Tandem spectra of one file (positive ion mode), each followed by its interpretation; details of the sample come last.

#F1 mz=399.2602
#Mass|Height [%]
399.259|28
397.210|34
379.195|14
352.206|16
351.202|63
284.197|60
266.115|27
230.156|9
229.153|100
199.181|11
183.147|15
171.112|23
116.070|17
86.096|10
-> Likely formula C19H34N4O5 ([M+H]+, ion C19H35N4O5+). Confidence 0.98. Observed at 2.5 min.
Assigned peaks: m/z 86.096 C5H12N+ | m/z 116.070 C5H10NO2+ | m/z 171.112 C8H15N2O2+ | m/z 183.147 C10H19N2O+ | m/z 199.181 C11H23N2O+ | m/z 229.153 C11H21N2O3+ | m/z 284.197 C14H26N3O3+ | m/z 351.202 C17H27N4O4+ | m/z 399.259 precursor

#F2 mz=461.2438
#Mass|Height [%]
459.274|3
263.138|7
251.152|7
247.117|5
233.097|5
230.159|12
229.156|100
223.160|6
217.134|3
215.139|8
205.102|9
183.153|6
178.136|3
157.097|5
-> Likely formula C20H36N4O6S ([M+H]+, ion C20H37N4O6S+). Likely class: Carboxylic acids and derivatives. Confidence 0.91. Observed at 2.6 min.
Ranked candidates for C20H36N4O6S [M+H]+: CCC(C)C(NC(=O)C1CCCN1C(=O)C(CCSC)NC(=O)C(N)C(C)O)C(=O)O (in silico): 13% | CSCCC(NC(=O)C(N)C(C)O)C(=O)N1CCCC1C(=O)NC(CC(C)C)C(=O)O (in silico): 6% | other: 81%
Assigned peaks: m/z 157.097 C7H13N2O2+ | m/z 215.139 C10H19N2O3+ | m/z 223.160 C8H23N4OS+ | m/z 263.138 C14H19N2O3+

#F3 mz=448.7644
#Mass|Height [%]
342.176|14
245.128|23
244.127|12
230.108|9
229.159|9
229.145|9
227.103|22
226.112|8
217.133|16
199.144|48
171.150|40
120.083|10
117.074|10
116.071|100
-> Unassigned. Observed at 3.4 min.

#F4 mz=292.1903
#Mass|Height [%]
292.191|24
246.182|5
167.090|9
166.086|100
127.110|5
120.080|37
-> Level 2: Phe-C8:0 | C17H25NO3 | [M+H]+ | CCCCCCCC(=O)NC(Cc1ccccc1)C(=O)O. Observed at 5.0 min.
Assigned peaks: m/z 120.080 C8H10N+ phenylalanine immonium | m/z 127.110 C8H15O+ (*C(=O)CCCCCCC) | m/z 166.086 C9H12NO2+ (*NC(Cc1ccccc1)C(=O)O) | m/z 292.191 precursor

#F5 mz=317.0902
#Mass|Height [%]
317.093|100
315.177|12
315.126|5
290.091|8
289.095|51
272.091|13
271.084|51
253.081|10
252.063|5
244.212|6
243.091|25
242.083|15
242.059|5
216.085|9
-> Likely formula C19H12N2O3 ([M+H]+, ion C19H13N2O3+). Confidence 0.92. Observed at 5.0 min.
Ranked candidates for C19H12N2O3 [M+H]+: 1-benzoyl-9H-pyrido[3,4-b]indole-3-carboxylic acid, O=C(O)c1cc2c([nH]c3ccccc32)c(C(=O)c2ccccc2)n1: 16% | other: 84%
Assigned peaks: m/z 243.091 C17H11N2+ | m/z 252.063 C15H10NO3+ | m/z 271.084 C18H11N2O+ | m/z 289.095 C18H13N2O2+ | m/z 317.093 precursor

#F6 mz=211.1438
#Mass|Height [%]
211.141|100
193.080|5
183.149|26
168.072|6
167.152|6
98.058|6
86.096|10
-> Ion formula C11H19N2O2+; adduct and structure open. Likely class: Carboxylic acids and derivatives. Confidence 0.94. Observed at 9.1 min.
Ranked candidates for C11H18N2O2 [M+H]+: Cyclo(proline-leucine), CC(C)CC1NC(=O)C2CCCN2C1=O: 12% | CCCCC1NC(=O)C2CCCN2C1=O: 7% | other: 81%
Assigned peaks: m/z 86.096 C5H12N+ | m/z 98.058 C5H8NO+ | m/z 167.152 C10H19N2+ | m/z 183.149 C10H19N2O+

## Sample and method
Source: Staphylococcus epidermidis
Instrument: maXis
Preparation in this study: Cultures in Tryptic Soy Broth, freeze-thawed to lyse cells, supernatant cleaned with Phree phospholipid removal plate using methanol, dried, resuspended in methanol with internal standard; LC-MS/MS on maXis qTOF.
Sample metadata: setting: healthy human skin isolate; material: bacterial culture supernatant extract; medium: Tryptic Soy Broth; extract: methanol
Project: Staphylococcus healthy skin isolates
Repository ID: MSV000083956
